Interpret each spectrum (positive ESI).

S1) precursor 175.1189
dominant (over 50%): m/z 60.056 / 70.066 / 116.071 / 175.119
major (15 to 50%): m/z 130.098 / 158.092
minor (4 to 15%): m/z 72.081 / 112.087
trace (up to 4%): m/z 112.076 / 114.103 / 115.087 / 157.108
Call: Arginine, C6H14N4O2, [M+H]+, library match (level 2). SMILES C(=N)(N)NCCCC(N)C(=O)O. Belongs to Carboxylic acids and derivatives. Retention time: 17 s.
Assigned peaks: 70.066 C4H8N+ loss of C2H7N3O2; 72.081 C4H10N+ loss of C2H5N3O2; 112.087 C5H10N3+ loss of CH5NO2; 114.103 C5H12N3+ loss of CH3NO2; 115.087 C5H11N2O+ loss of CH4N2O; 116.071 C5H10NO2+ (*CCCC(N)C(=O)O); 130.098 C5H12N3O+ loss of CH3NO; 157.108 C6H13N4O+ loss of H2O; 158.092 C6H12N3O2+ loss of NH3; 175.119 precursor

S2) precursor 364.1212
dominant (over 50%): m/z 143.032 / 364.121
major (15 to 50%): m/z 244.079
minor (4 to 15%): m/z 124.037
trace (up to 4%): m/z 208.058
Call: C12H23NNaO10+; most likely C12H23NO10 as [M+Na]+. No structure assigned. Retention time: 18 s.
Assigned peaks: 124.037 C4H7NNaO2+; 143.032 C4H8NaO4+; 244.079 C8H15NNaO6+ loss of C4H8O4; 364.121 precursor

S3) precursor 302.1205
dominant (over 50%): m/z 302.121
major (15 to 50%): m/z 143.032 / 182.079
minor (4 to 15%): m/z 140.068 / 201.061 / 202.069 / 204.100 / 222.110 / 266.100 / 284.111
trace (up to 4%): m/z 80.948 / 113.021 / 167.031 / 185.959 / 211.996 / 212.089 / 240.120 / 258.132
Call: C11H21NNaO7+; most likely C11H21NO7 as [M+Na]+. No structure assigned. Retention time: 19 s.
Ranked candidates for C11H21NO7 [M+Na]+: CC(C)C(NC(C=O)C(O)C(O)C(O)CO)C(=O)O: 13%; N-(1-deoxy-fructopyranos-1-yl)-valine betaine, CC(C)C(NCC1(O)OCC(O)C(O)C1O)C(=O)O: 5%; something else: 82%
Assigned peaks: 113.021 C3H6NaO3+ loss of C8H15NO4; 140.068 C5H11NNaO2+ loss of C6H10O5; 143.032 C4H8NaO4+ loss of C7H13NO3; 167.031 C6H8NaO4+ loss of C5H13NO3; 182.079 C7H13NNaO3+ loss of C4H8O4; 202.069 C6H13NNaO5+ loss of C5H8O2; 212.089 C8H15NNaO4+ loss of C3H6O3; 222.110 C10H17NNaO3+ loss of CH4O4; 240.120 C10H19NNaO4+ loss of CH2O3; 258.132 C10H21NNaO5+ loss of CO2; 284.111 C11H19NNaO6+ loss of H2O; 302.121 precursor

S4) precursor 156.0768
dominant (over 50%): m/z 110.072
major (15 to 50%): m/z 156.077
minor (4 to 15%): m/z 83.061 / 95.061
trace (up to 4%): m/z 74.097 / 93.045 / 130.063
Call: C6H9N3O2, seen as [M+H]+; assigned to histidine, NC(Cc1c[nH]cn1)C(=O)O. Retention time: 20 s.
Ranked candidates for C6H9N3O2 [M+H]+: histidine, NC(Cc1c[nH]cn1)C(=O)O: 91%; something else: 9%
Assigned peaks: 83.061 C4H7N2+ (*Cc1c[nH]cn1); 95.061 C5H7N2+ loss of CH3NO2; 110.072 C5H8N3+ histidine immonium; 156.077 precursor

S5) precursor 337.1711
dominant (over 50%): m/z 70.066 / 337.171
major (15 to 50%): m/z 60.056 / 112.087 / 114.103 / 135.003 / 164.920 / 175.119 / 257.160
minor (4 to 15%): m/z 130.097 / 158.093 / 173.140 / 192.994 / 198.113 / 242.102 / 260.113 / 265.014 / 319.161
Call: C12H25N4O7+; most likely C12H24N4O7 as [M+H]+. No structure assigned. Retention time: 20 s.
Ranked candidates for C12H24N4O7 [M+H]+: N2-Fructopyranosylarginine, N=C(N)NCCCC(NCC1(O)OCC(O)C(O)C1O)C(=O)O: 11%; N=C(N)N(CCCC(N)C(=O)O)CC1(O)OCC(O)C(O)C1O: 5%; NC(N)=NCCCC(NCC(=O)C(O)C(O)C(O)CO)C(=O)O: 5%; NC(N)=NCCCC(NC1C(O)OC(CO)C(O)C1O)C(=O)O: 4%; something else: 75%
Assigned peaks: 70.066 C4H8N+; 112.087 C5H10N3+; 114.103 C5H12N3+; 130.097 C5H12N3O+; 135.003 C2H3N2O5+; 158.093 C6H12N3O2+ loss of C6H13NO5; 173.140 C7H17N4O+ loss of C5H8O6; 175.119 C6H15N4O2+ loss of C6H10O5; 198.113 C10H16NO3+ loss of C2H9N3O4; 242.102 C11H16NO5+ loss of CH9N3O2; 260.113 C11H18NO6+ loss of CH7N3O; 337.171 precursor

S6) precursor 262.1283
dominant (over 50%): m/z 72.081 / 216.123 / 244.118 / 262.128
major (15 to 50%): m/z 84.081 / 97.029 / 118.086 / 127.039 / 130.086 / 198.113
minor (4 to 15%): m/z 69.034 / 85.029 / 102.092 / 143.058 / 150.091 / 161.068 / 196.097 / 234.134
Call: Ion formula C11H20NO6+; adduct and structure open. Likely class: Carboxylic acids and derivatives. Retention time: 21 s.
Ranked candidates for C11H21NO7 [M+H-H2O]+: N-(1-Deoxy-1-fructosyl)valine, CC(C)C(NCC1(O)OC(CO)C(O)C1O)C(=O)O: 16%; CC(C)C(NCC(=O)C(O)C(O)C(O)CO)C(=O)O: 10%; N-(1-deoxy-fructopyranos-1-yl)-valine betaine, CC(C)C(NCC1(O)OCC(O)C(O)C1O)C(=O)O: 4%; something else: 70%
Assigned peaks: 69.034 C4H5O+ loss of C7H15NO5; 72.081 C4H10N+ loss of C7H10O6; 84.081 C5H10N+ loss of C6H10O6; 85.029 C4H5O2+ loss of C7H15NO4; 97.029 C5H5O2+ loss of C6H15NO4; 102.092 C5H12NO+ loss of C6H8O5; 118.086 C5H12NO2+ loss of C6H8O4; 127.039 C6H7O3+ loss of C5H13NO3; 130.086 C6H12NO2+ loss of C5H8O4; 150.091 C9H12NO+ loss of C2H8O5; 196.097 C10H14NO3+ loss of CH6O3; 198.113 C10H16NO3+ loss of CH2O2 + H2O; 216.123 C10H18NO4+ loss of CH2O2; 234.134 C10H20NO5+ loss of CO; 244.118 C11H18NO5+ loss of H2O; 262.128 precursor

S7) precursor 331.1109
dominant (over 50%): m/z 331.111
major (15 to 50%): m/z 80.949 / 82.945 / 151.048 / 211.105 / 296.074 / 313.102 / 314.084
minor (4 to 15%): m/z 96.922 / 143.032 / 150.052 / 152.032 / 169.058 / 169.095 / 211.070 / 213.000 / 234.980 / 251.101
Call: C11H20N2NaO8+; most likely C11H20N2O8 as [M+Na]+. No structure assigned. Retention time: 21 s.
Ranked candidates for C11H20N2O8 [M+Na]+: NC(=O)CCC(NC(C=O)C(O)C(O)C(O)CO)C(=O)O (in silico): 16%; NC(=O)CCC(NCC(=O)C(O)C(O)C(O)CO)C(=O)O: 6%; NC(=O)CCC(NC1OC(CO)C(O)C(O)C1O)C(=O)O: 3%; something else: 75%
Assigned peaks: 143.032 C4H8NaO4+ loss of C7H12N2O4; 150.052 C6H9NNaO2+ loss of C5H11NO6; 151.048 C5H8N2NaO2+ loss of C6H12O6; 152.032 C5H7NNaO3+ loss of C6H13NO5; 169.058 C5H10N2NaO3+ loss of C6H10O5; 169.095 C6H14N2NaO2+ loss of C5H6O6; 211.070 C7H12N2NaO4+ loss of C4H8O4; 211.105 C8H16N2NaO3+ loss of C3H4O5; 251.101 C10H16N2NaO4+ loss of CH4O4; 313.102 C11H18N2NaO7+ loss of H2O; 331.111 precursor

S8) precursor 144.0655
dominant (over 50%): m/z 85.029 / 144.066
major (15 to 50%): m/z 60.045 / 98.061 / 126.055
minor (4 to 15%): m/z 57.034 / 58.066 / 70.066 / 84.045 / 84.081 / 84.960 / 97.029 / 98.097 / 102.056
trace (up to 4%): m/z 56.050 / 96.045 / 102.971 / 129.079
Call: Ion formula C6H10NO3+; adduct and structure open. Retention time: 22 s.
Assigned peaks: 57.034 C3H5O+ loss of C3H5NO2; 58.066 C3H8N+ loss of C3H2O3; 60.045 C2H6NO+ loss of C4H4O2; 70.066 C4H8N+ loss of C2H2O3; 84.045 C4H6NO+ loss of C2H4O2; 85.029 C4H5O2+ loss of C2H5NO; 97.029 C5H5O2+ loss of CH5NO; 98.061 C5H8NO+ loss of CH2O2; 102.056 C4H8NO2+ loss of C2H2O; 126.055 C6H8NO2+ loss of H2O; 144.066 precursor

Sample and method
Sample origin: Mus musculus
Instrument: Q Exactive
Preparation in this study: Serum extracted with 80% methanol, injected in 50% methanol with 1 uM sulfadimethoxine; C18 reversed-phase UHPLC on Thermo Q Exactive, positive mode MS/MS.
Method: C18 RP UHPLC, Q Exactive, positive mode
Extract: 80% methanol
Treatment: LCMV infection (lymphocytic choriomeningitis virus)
Material: blood serum
Project: Lab Serum Samples 11122019
